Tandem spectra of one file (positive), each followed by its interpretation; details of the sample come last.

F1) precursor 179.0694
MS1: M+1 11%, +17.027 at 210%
41.041 10
45.036 16
59.054 5
65.043 5
67.057 5
68.056 5
77.043 5
81.053 5
83.055 5
91.058 21
93.041 5
94.047 10
95.051 10 C6H7O+ loss of C4H4O2
105.077 5
107.053 16
109.067 10 C7H9O+ loss of C3H2O2
110.063 10
114.087 10
119.049 56 C8H7O+ loss of C2H4O2
120.056 16
121.028 21
122.035 5
123.082 5 C8H11O+ loss of C2O2
128.110 10
130.035 5
131.052 5 C9H7O+ loss of CH4O2
132.085 5
134.066 5
136.024 10
137.060 100 C8H9O2+ loss of C2H2O
146.088 5
147.047 5
151.051 5
161.056 5
162.038 5
179.067 16
Annotation: Composition C10H11O3+; not identified further. It comes off at 0.7 min.

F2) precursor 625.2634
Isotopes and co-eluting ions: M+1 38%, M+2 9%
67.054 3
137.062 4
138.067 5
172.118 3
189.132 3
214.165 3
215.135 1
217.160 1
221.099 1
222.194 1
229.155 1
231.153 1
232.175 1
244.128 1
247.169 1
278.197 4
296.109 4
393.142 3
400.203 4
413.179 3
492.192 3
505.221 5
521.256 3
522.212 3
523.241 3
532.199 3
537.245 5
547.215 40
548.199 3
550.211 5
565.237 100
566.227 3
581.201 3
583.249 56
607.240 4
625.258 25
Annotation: No annotation. It comes off at 0.8 min.

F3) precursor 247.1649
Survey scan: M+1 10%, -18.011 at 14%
41.041 2
43.056 1
44.053 6
56.051 8 C3H6N+ loss of C8H17NO4
60.045 1
69.073 8
74.062 24
84.047 5
86.099 100 C5H12N+ loss of C6H11NO4
88.077 1
116.072 19 C5H10NO2+ loss of C6H13NO2
134.082 13 C5H12NO3+ loss of C6H11NO
144.067 2
146.118 3
Annotation: C11H23N2O4+; most likely C11H22N2O4 as [M+H]+. No structure assigned. Likely class: Carboxylic acids and derivatives. It comes off at 0.8 min.
Possible structures for C11H22N2O4 [M+H]+ (probability): 10% CCC(C)C(N)C(=O)NC(C(=O)OC)C(C)O (in silico); 90% none of these

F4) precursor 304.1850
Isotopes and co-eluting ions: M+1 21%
55.054 5 C4H7+
56.052 5
57.036 3
58.068 8
71.074 2
72.083 33 C4H10N+
74.062 49
79.061 2
84.048 6
86.097 50 C5H12N+
88.076 3
90.059 2
93.069 3
101.076 37
103.035 5
104.073 5 C4H10NO2+
110.100 6
111.121 3
112.080 3
113.061 2
119.083 2
126.131 3
128.112 24
129.103 8 C6H13N2O+ loss of C7H13NO4
142.125 10 C8H16NO+ loss of C5H10N2O4
143.119 5 C7H15N2O+ loss of C6H11NO4
149.106 3
151.081 3
155.121 5
156.108 3
173.130 100 C8H17N2O2+ loss of C5H9NO3
174.065 3
187.143 53
191.102 3
246.079 3
260.276 3
Annotation: C13H26N3O5+; most likely C13H25N3O5 as [M+H]+. No structure assigned. It comes off at 0.8 min.

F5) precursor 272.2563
41.043 4
42.035 4
43.057 11
44.052 19
46.030 11 CH4NO+
55.056 11
56.051 4
57.073 4
58.068 15
69.070 11 C5H9+
70.068 21
71.089 8
74.059 4
83.088 31
85.106 4
86.061 21 C4H8NO+ loss of C12H26O
88.077 60 C4H10NO+ loss of C12H24O
100.114 54 C6H14N+ loss of C10H20O2
102.093 4
104.073 8 C4H10NO2+ loss of C12H24
106.088 8 C4H12NO2+ loss of C12H22
110.066 4
111.050 8
114.093 8 C6H12NO+ loss of C10H22O
118.090 8
120.084 4
121.066 4
128.108 28 C7H14NO+ loss of C9H20O
145.131 8
175.068 4
209.165 8
212.241 100 C14H30N+ loss of C2H4O2
227.177 11
228.235 8 C14H30NO+ loss of C2H4O
254.245 26
256.256 8
Annotation: Composition C16H34NO2+; not identified further. It comes off at 0.8 min.
Possible structures for C16H33NO2 [M+H]+ (probability): 33% delmopinol, CCCC(CCC)CCCC1COCCN1CCO; 67% none of these

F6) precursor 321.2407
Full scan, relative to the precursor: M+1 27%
43.019 8 C2H3O+
44.053 3
55.058 3
56.053 3
57.032 3
61.011 5
69.075 5
71.050 5 C4H7O+
79.060 5
81.074 8
83.088 5
87.058 5
88.035 3
93.066 3
95.086 8 C7H11+
97.102 5 C7H13+
102.057 5
105.072 5 C8H9+
107.088 13 C8H11+
109.066 8 C7H9O+
111.080 5
121.107 5
123.118 3
131.056 3
133.104 5
135.080 5
137.099 5
149.104 5
151.112 100 C10H15O+ loss of C10H18O2
159.114 8
165.128 8 C11H17O+ loss of C9H16O2
258.273 5
275.239 5 C19H31O+ loss of CH2O2
276.275 10
303.226 10
321.241 46 C20H33O3+ (precursor)
Annotation: Composition C20H33O3+; not identified further. It comes off at 0.9 min.

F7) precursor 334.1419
56.055 4
61.013 7
69.070 1
70.067 2
72.082 1
84.048 33
98.061 7 C5H8NO+
101.074 8
102.057 1
104.054 24 C4H10NS+
104.892 1
106.075 1
111.043 1
112.043 1
116.074 5
120.080 1
125.060 1
127.037 2
131.068 1
132.099 1
135.076 2
143.085 1
144.067 100 C6H10NO3+ loss of C7H14N2O2S
146.064 12 C6H12NOS+ loss of C7H12N2O4
147.049 1
161.094 27 C6H13N2O3+ loss of C7H11NO2S
174.071 1
190.117 1
203.128 1
209.030 1
210.227 1
217.130 1
228.231 9
230.062 1
272.268 1
316.094 1
Annotation: C13H24N3O5S+; most likely C13H23N3O5S as [M+H]+. No structure assigned. It comes off at 0.9 min.
Possible structures for C13H23N3O5S [M+H]+ (probability): 22% COC(=O)C(CCC(N)=O)NC(=O)C(CCSC)NC(C)=O (in silico); 78% none of these

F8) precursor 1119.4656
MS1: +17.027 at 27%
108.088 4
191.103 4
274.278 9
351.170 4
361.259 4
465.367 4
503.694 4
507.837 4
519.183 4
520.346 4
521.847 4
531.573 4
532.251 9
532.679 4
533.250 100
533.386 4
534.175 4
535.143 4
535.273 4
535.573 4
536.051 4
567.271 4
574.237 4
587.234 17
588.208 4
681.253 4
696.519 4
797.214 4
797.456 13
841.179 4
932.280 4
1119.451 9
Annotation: Not annotated. It comes off at 1.1 min.

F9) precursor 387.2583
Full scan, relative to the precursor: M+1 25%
44.053 2
86.099 100 C5H12N+
100.115 2
101.073 1
112.110 1
128.072 1
144.074 1
146.118 2
157.134 44 C8H17N2O+
161.094 2
185.126 19
196.145 2
197.133 2
199.180 2
203.140 19 C9H19N2O3+ loss of C9H16N2O2
209.165 1
214.159 2
224.142 1
227.177 6 C12H23N2O2+ loss of C6H12N2O3
257.259 2
319.316 2
Annotation: C18H35N4O5+; most likely C18H34N4O5 as [M+H]+. No structure assigned. Likely class: Polypeptides. It comes off at 1.1 min.
Possible structures for C18H34N4O5 [M+H]+ (probability): 5% CCC(C)C(N)C(=O)NC(C)C(=O)NC(C)C(=O)NC(C(=O)O)C(C)CC; 4% CC(C)CC(N)C(=O)NC(C)C(=O)NC(C)C(=O)NC(CC(C)C)C(=O)O (in silico); 4% CC(C)CC(NC(=O)C(C)NC(=O)C(CC(C)C)NC(=O)C(C)N)C(=O)O; 87% none of these

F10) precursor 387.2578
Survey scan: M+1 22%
44.053 5
86.099 100 C5H12N+
100.114 1
157.136 36 C8H17N2O+
185.128 26
196.147 1
199.180 2
203.138 16
209.158 1
214.157 1
227.173 6
Annotation: C18H35N4O5+; most likely C18H34N4O5 as [M+H]+. No structure assigned. Likely class: Polypeptides. It comes off at 1.1 min.
Possible structures for C18H34N4O5 [M+H]+ (probability): 5% CCC(C)C(N)C(=O)NC(C)C(=O)NC(C)C(=O)NC(C(=O)O)C(C)CC; 4% CC(C)CC(N)C(=O)NC(C)C(=O)NC(C)C(=O)NC(CC(C)C)C(=O)O (in silico); 4% CC(C)CC(NC(=O)C(C)NC(=O)C(CC(C)C)NC(=O)C(C)N)C(=O)O; 87% none of these

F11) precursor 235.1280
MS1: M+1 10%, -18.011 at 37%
56.051 33 C3H6N+ loss of C6H13NO5
57.036 5
58.068 2
60.048 3
73.067 2
74.061 100 C3H8NO+ loss of C6H11NO4
84.048 18
101.061 2
112.074 2
116.072 37 C5H10NO2+ loss of C4H9NO3
130.087 3
134.082 30 C5H12NO3+ loss of C4H7NO2
144.067 7 C6H10NO3+ loss of C3H9NO2
155.071 1
173.084 1
Annotation: C9H19N2O5+; most likely C9H18N2O5 as [M+H]+. No structure assigned. Likely class: Carboxylic acids and derivatives. It comes off at 1.2 min.
Possible structures for C9H18N2O5 [M+H]+ (probability): 13% COC(=O)C(NC(=O)C(N)C(C)O)C(C)O (in silico); 87% none of these

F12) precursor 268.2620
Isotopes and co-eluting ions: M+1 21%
41.044 19
45.036 8
55.018 8 C3H3O+
56.050 19 C3H6N+
57.038 19
59.051 100 C3H7O+
65.030 8
69.070 10 C5H9+ loss of C12H25NO
70.067 8 C4H8N+ loss of C13H26O
73.031 19
74.029 8
81.071 19 C6H9+ loss of C11H25NO
83.051 10 C5H7O+ loss of C12H27N
87.045 10
95.084 10
98.983 10
103.060 10
117.090 10
121.102 10 C9H13+ loss of C8H21NO
123.082 10 C8H11O+ loss of C9H23N
136.065 10
145.098 10
160.072 10
180.035 10
181.125 8
188.082 8
195.015 8
196.967 8
199.071 8
205.089 8
206.042 8
222.068 10
223.986 19
250.217 10
257.306 19
268.262 10
Annotation: Composition C17H34NO+; not identified further. Another ion of the same compound would help confirm this. It comes off at 1.2 min.

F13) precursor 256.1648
43.056 9 C3H7+
45.035 26 C2H5O+
56.050 9 C3H6N+
60.085 17
70.037 9
71.087 9 C5H11+ loss of C7H11N3O3
74.064 9
83.064 43
85.099 9
86.100 17
89.060 35
107.088 9 C8H11+ loss of C4H11N3O3
109.101 9 C8H13+ loss of C4H9N3O3
110.064 17
112.050 100 C4H6N3O+ loss of C8H16O2
116.066 9
117.078 17
119.065 9
121.108 9
127.037 9
133.085 9
134.087 9
135.078 9 C4H11N2O3+ loss of C8H11N
136.006 9
137.047 9
138.032 9
149.049 9
157.046 9
166.112 9
167.075 9
196.157 9
210.066 9
211.057 9
212.083 9
226.090 9
239.121 9
Annotation: Composition C12H22N3O3+; not identified further. Another ion of the same compound would help confirm this. It comes off at 1.3 min.

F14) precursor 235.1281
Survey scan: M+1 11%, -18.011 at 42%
43.020 1
44.052 1
56.051 35 C3H6N+ loss of C6H13NO5
57.035 4 C3H5O+ loss of C6H14N2O4
58.067 2
60.045 3
70.068 1
74.061 100 C3H8NO+ loss of C6H11NO4
84.047 17
112.076 2
116.071 39 C5H10NO2+ loss of C4H9NO3
130.087 3
134.080 23
144.067 4 C6H10NO3+ loss of C3H9NO2
173.091 1
Annotation: C9H19N2O5+; most likely C9H18N2O5 as [M+H]+. No structure assigned. Likely class: Carboxylic acids and derivatives. It comes off at 1.3 min.
Possible structures for C9H18N2O5 [M+H]+ (probability): 13% COC(=O)C(NC(=O)C(N)C(C)O)C(C)O (in silico); 87% none of these

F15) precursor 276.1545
41.041 2
42.043 1
44.053 1
55.055 4
57.070 2
60.046 29
67.052 1
70.032 1
71.055 1
72.082 100 C4H10N+
73.019 1
84.049 2
85.048 1
86.098 4
87.060 15
90.060 2
96.085 2
101.022 2
114.093 26 C6H12NO+ loss of C5H10N2O4
128.073 2
144.062 1
145.070 2
146.067 2
148.114 1
158.100 2
159.115 64 C7H15N2O2+ loss of C4H7NO3
161.074 1
161.987 1
162.097 2
163.097 1
177.093 2
186.148 2
189.126 2
196.129 2
217.164 2
234.188 2
Annotation: C11H22N3O5+; most likely C11H21N3O5 as [M+H]+. No structure assigned. It comes off at 1.4 min.
Possible structures for C11H21N3O5 [M+H]+ (probability): 41% Ser-Val-Ala, CC(NC(=O)C(NC(=O)C(N)CO)C(C)C)C(=O)O; 59% none of these

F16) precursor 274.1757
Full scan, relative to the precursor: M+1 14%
41.041 2
43.057 1
44.052 4
56.056 1
57.073 1
69.075 2
70.068 4
71.089 2
83.063 8
84.047 55
86.097 80 C5H12N+ loss of C7H12N2O4
88.080 3
97.064 1
101.073 5 C4H9N2O+ loss of C8H15NO3
102.093 2
106.087 4
116.072 7 C5H10NO2+ loss of C7H14N2O2
129.068 2
131.124 1
143.083 1
144.067 100 C6H10NO3+ loss of C6H14N2O
146.118 2
161.095 28
196.145 2
197.131 1
208.103 1
230.246 1
256.263 5
257.148 1
Annotation: C12H24N3O4+; most likely C12H23N3O4 as [M+H]+. No structure assigned. Likely class: Carboxylic acids and derivatives. It comes off at 1.4 min.
Possible structures for C12H23N3O4 [M+H]+ (probability): 13% COC(=O)C(CCC(N)=O)NC(=O)C(N)CC(C)C (in silico); 5% CCC(C)C(N)C(=O)NC(CCC(N)=O)C(=O)OC (in silico); 82% none of these

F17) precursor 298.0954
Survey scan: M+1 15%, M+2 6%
61.014 5
75.028 3 C3H7S+
97.031 2
136.065 100
145.035 2
Annotation: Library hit: 5'-methylthioadenosine; C11H15N5O3S; [M+H]+; C1(O)C(CSC)OC(n2cnc3c(N)ncnc32)C1O. (Nucleosides, nucleotides, and analogues > 5-deoxyribonucleosides). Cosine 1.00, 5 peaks. It comes off at 1.6 min.

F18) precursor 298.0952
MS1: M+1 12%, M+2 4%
61.012 6 C2H5S+
75.028 3
97.029 1
119.036 1
136.063 100 C5H6N5+ protonated adenine
Annotation: Best structure, with high confidence: 5'-methylthioadenosine, CSCC1OC(n2cnc3c(N)ncnc32)C(O)C1O (C11H15N5O3S, [M+H]+). Likely class: 5'-deoxyribonucleosides. It comes off at 1.6 min.
Possible structures for C11H15N5O3S [M+H]+ (probability): 96% 5'-methylthioadenosine, CSCC1OC(n2cnc3c(N)ncnc32)C(O)C1O; 4% none of these

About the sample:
Source: Haliotis discus hannai
Mass spectrometer: ABI Sciex 5600 TripleTOF
Method: positive ion mode, HILIC
Material: hepatopancreas
Treatment: 31 °C acute heat for 3 hours
Acclimation: 30 °C for 62 days
Sample metadata: heat exposure: group H exposure to 31°C for 3hours; chromatography: HILIC; Acquity UPLC BEH Amide (100 x 2.1mm, 1.7µm)
Title: Metabolomics Adaptation of Juvenile Pacific Abalone Haliotis discus hannai to Heat Stress
